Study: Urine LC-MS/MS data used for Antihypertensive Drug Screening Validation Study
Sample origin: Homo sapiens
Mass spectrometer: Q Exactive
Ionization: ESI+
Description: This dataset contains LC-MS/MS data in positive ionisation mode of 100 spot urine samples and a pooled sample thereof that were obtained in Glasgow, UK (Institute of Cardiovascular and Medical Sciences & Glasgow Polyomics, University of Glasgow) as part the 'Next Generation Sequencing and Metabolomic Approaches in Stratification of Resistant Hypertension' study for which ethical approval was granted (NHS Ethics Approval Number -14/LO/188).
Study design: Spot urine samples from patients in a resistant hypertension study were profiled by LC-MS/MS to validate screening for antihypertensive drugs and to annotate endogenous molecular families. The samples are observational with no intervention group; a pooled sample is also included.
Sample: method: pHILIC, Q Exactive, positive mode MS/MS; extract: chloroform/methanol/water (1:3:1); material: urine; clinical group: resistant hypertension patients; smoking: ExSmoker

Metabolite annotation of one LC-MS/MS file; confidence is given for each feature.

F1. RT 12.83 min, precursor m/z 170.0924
strong (>30%): 124.087 [C6H10N3+ loss of CH2O2]
medium (5-30%): 83.060 [C4H7N2+ loss of C3H5NO2] 170.093 [precursor] 96.068 109.076 [C6H9N2+ loss of CH3NO2] 81.045 [C4H5N2+ loss of C3H7NO2] 128.953 97.076 [C5H9N2+ loss of C2H3NO2] 56.050 [C3H6N+] 68.050 [C4H6N+]
Result: [M+H]+, C7H11N3O2, NC(Cc1cncn1C)C(=O)O, 3-methylhistidine [level 2] Alternative with the same formula: alpha-Methylhistidine (CC(N)(Cc1c[nH]cn1)C(=O)O).

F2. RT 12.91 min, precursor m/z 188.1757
strong (>30%): 188.177 [precursor] 171.150 [C9H19N2O+ loss of NH3] 114.091 [C6H12NO+ from *CCCCN=C(C)O] 84.081 [C5H10N+] 72.081 [C4H10N+]
medium (5-30%): 58.065 [C3H8N+] 112.112 [C7H14N+ loss of C2H8N2O] 64.928 123.965
weak (<5%): 72.045 [C3H6NO+] 70.066 [C4H8N+] 146.981 100.113
Result: [M+H]+, C9H21N3O, C(CCNCCCN)CN=C(C)O, N8-Acetylspermidine [level 2]. Compound class: Organic acids and derivatives / Carboximidic acids and derivatives.

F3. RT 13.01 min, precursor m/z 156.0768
strong (>30%): 110.071 [C5H8N3+ histidine immonium]
medium (5-30%): 83.060 [C4H7N2+ from *Cc1cnc[nH]1] 93.045 [C5H5N2+ loss of CH5NO2] 156.076 [precursor] 95.060 [C5H7N2+ loss of CH3NO2] 113.107 82.053 56.050 [C3H6N+]
Result: Level 2: histidine | C6H9N3O2 | [M+H]+ | c1(CC(N)C(=O)O)cnc[nH]1

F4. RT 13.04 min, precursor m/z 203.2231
strong (>30%): 112.112 84.081 [C5H10N+] 129.138 [C7H17N2+ from *CCCCNCCCN]
medium (5-30%): 203.223 [precursor] 58.065 [C3H8N+] 72.081 [C4H10N+]
Result: Level 2: Spermine | C10H26N4 | [M+H]+ | NCCCNCCCCNCCCN

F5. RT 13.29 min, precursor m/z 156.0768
strong (>30%): 110.071 [C5H8N3+ histidine immonium]
medium (5-30%): 83.060 [C4H7N2+ from *Cc1cnc[nH]1] 93.045 [C5H5N2+ loss of CH5NO2] 156.076 [precursor] 113.107 82.053 95.060 [C5H7N2+ loss of CH3NO2] 56.050 [C3H6N+] 81.045 [C4H5N2+ from *Cc1cnc[nH]1]
weak (<5%): 70.065
Result: C6H9N3O2, seen as [M+H]+. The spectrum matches histidine, NC(Cc1cnc[nH]1)C(=O)O (MSI level 2).

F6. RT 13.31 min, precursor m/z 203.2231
strong (>30%): 112.112 84.081 [C5H10N+] 129.139 [C7H17N2+ from *CCCCNCCCN]
medium (5-30%): 203.223 [precursor] 58.066 [C3H8N+] 72.081 [C4H10N+]
Result: Spermine, C10H26N4, [M+H]+, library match (level 2). SMILES C(CCN)NCCCCNCCCN. Class: Organonitrogen compounds.

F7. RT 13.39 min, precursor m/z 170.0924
strong (>30%): 124.087 [C6H10N3+ loss of CH2O2] 128.953 170.093 [precursor]
medium (5-30%): 83.060 [C4H7N2+ loss of C3H5NO2] 96.068 109.077 [C6H9N2+ loss of CH3NO2] 97.076 [C5H9N2+ loss of C2H3NO2] 81.045 [C4H5N2+ loss of C3H7NO2]
Result: Level 2: 3-methylhistidine | C7H11N3O2 | [M+H]+ | Cn1cncc1CC(N)C(=O)O Could also be alpha-Methylhistidine (CC(N)(Cc1c[nH]cn1)C(=O)O). Class: Organic acids and derivatives / Carboxylic acids and derivatives.

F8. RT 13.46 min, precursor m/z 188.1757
strong (>30%): 188.176 [precursor] 114.091 [C6H12NO+ from *CCCCN=C(C)O] 171.149 [C9H19N2O+ loss of NH3]
medium (5-30%): 84.081 [C5H10N+] 72.081 [C4H10N+] 58.066 [C3H8N+] 112.112 [C7H14N+ loss of C2H8N2O] 64.927 123.965
weak (<5%): 70.066 [C4H8N+] 131.117 [C6H15N2O+ from *NCCCCN=C(C)O] 146.981 72.045 [C3H6NO+] 89.869
Result: [M+H]+ of N8-Acetylspermidine (C9H21N3O); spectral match. CC(O)=NCCCCNCCCN. Belongs to Organic acids and derivatives / Carboximidic acids and derivatives.

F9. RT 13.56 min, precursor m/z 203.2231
strong (>30%): 112.112 84.080 [C5H10N+] 129.138 [C7H17N2+ from *CCCCNCCCN]
medium (5-30%): 203.223 [precursor] 58.065 [C3H8N+] 72.081 [C4H10N+]
Result: Spermine, C10H26N4, [M+H]+, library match (level 2). SMILES NCCCNCCCCNCCCN

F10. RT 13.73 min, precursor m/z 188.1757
strong (>30%): 188.176 [precursor] 171.149 [C9H19N2O+ loss of NH3] 114.091 [C6H12NO+ from *CCCCN=C(C)O]
medium (5-30%): 84.081 [C5H10N+] 72.081 [C4H10N+] 58.066 [C3H8N+] 112.112 [C7H14N+ loss of C2H8N2O] 123.965
weak (<5%): 72.045 [C3H6NO+] 64.927 131.117 [C6H15N2O+ from *NCCCCN=C(C)O] 60.044 [C2H6NO+] 68.010 70.958
Result: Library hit: N8-Acetylspermidine; C9H21N3O; [M+H]+; CC(O)=NCCCCNCCCN. (Organic acids and derivatives > Carboximidic acids and derivatives)

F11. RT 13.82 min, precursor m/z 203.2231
strong (>30%): 112.112 84.081 [C5H10N+] 129.138 [C7H17N2+ from *CCCCNCCCN]
medium (5-30%): 203.223 [precursor] 58.065 [C3H8N+] 72.081 [C4H10N+]
Result: Putatively Spermine (C10H26N4, [M+H]+): NCCCNCCCCNCCCN

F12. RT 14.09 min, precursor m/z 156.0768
strong (>30%): 110.071 [C5H8N3+ histidine immonium]
medium (5-30%): 83.060 [C4H7N2+ from *Cc1cnc[nH]1] 93.045 [C5H5N2+ loss of CH5NO2] 156.076 [precursor] 113.107 82.053 95.060 [C5H7N2+ loss of CH3NO2] 56.050 [C3H6N+] 81.045 [C4H5N2+ from *Cc1cnc[nH]1]
Result: [M+H]+, C6H9N3O2, NC(Cc1cnc[nH]1)C(=O)O, histidine [level 2]

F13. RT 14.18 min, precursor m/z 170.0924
strong (>30%): 124.087 [C6H10N3+ loss of CH2O2] 74.097
medium (5-30%): 170.093 [precursor] 83.060 [C4H7N2+ loss of C3H5NO2] 96.069 109.076 [C6H9N2+ loss of CH3NO2] 128.953 56.050 [C3H6N+] 72.081 81.045 [C4H5N2+ loss of C3H7NO2] 97.076 [C5H9N2+ loss of C2H3NO2] 113.107 111.117
weak (<5%): 100.113
Result: Formula C7H11N3O2, ion [M+H]+. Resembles 3-methylhistidine (C(=O)(O)C(N)Cc1cncn1C) but not peak for peak; possibly an isomer. Could also be alpha-Methylhistidine (CC(N)(Cc1c[nH]cn1)C(=O)O).

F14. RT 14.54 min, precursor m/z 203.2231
strong (>30%): 112.112 84.081 [C5H10N+] 129.139 [C7H17N2+ from *CCCCNCCCN]
medium (5-30%): 203.223 [precursor] 58.066 [C3H8N+] 72.081 [C4H10N+]
Result: Level 2: Spermine | C10H26N4 | [M+H]+ | NCCCNCCCCNCCCN

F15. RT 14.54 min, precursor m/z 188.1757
strong (>30%): 188.177 [precursor] 171.150 [C9H19N2O+ loss of NH3] 84.080 [C5H10N+]
medium (5-30%): 114.091 [C6H12NO+ from *CCCCN=C(C)O] 72.081 [C4H10N+] 58.065 [C3H8N+] 112.112 [C7H14N+ loss of C2H8N2O] 64.927 123.965
Result: N8-Acetylspermidine, C9H21N3O, [M+H]+, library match (level 2). SMILES CC(O)=NCCCCNCCCN

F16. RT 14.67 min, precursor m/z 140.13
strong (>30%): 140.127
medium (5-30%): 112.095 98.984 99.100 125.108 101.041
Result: No annotation.

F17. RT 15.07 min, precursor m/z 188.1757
strong (>30%): 188.176 [precursor] 171.150 [C9H19N2O+ loss of NH3] 84.081 [C5H10N+]
medium (5-30%): 114.091 [C6H12NO+ from *CCCCN=C(C)O] 72.081 [C4H10N+] 58.066 [C3H8N+] 112.112 [C7H14N+ loss of C2H8N2O] 64.927 123.965 72.045 [C3H6NO+]
weak (<5%): 131.119 116.961
Result: C9H21N3O, seen as [M+H]+. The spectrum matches N8-Acetylspermidine, CC(O)=NCCCCNCCCN (MSI level 2). Compound class: Carboximidic acids and derivatives.

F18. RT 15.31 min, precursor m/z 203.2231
strong (>30%): 112.112 84.081 [C5H10N+] 129.139 [C7H17N2+ from *CCCCNCCCN]
medium (5-30%): 203.223 [precursor] 58.065 [C3H8N+] 72.080 [C4H10N+]
Result: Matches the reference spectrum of Spermine. Formula C10H26N4, ion [M+H]+, structure NCCCNCCCCNCCCN.

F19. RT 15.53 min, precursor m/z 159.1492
strong (>30%): 86.096 [C5H12N+ loss of C3H7NO] 159.150 [precursor] 72.081 [C4H10N+ loss of C4H9NO] 142.122 [C8H16NO+ loss of NH3]
medium (5-30%): 69.070 [C5H9+ loss of C3H10N2O] 98.096 57.034 [C3H5O+] 86.061 [C4H8NO+ loss of C4H11N]
weak (<5%): 115.122
Result: Formula C8H18N2O, ion [M+H]+. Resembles putrescine-C4:0 (CCCC(=O)NCCCCN) but not peak for peak; possibly an isomer. Ambiguous: C3:0 Cadaverine (CCC(=O)NCCCCCN) fits too.

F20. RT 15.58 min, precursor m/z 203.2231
strong (>30%): 112.112 84.081 [C5H10N+] 129.139 [C7H17N2+ from *CCCCNCCCN]
medium (5-30%): 203.223 [precursor] 58.065 [C3H8N+] 72.081 [C4H10N+] 70.065 [C4H8N+]
Result: Neutral formula C10H26N4 ([M+H]+); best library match Spermine, SMILES NCCCNCCCCNCCCN.
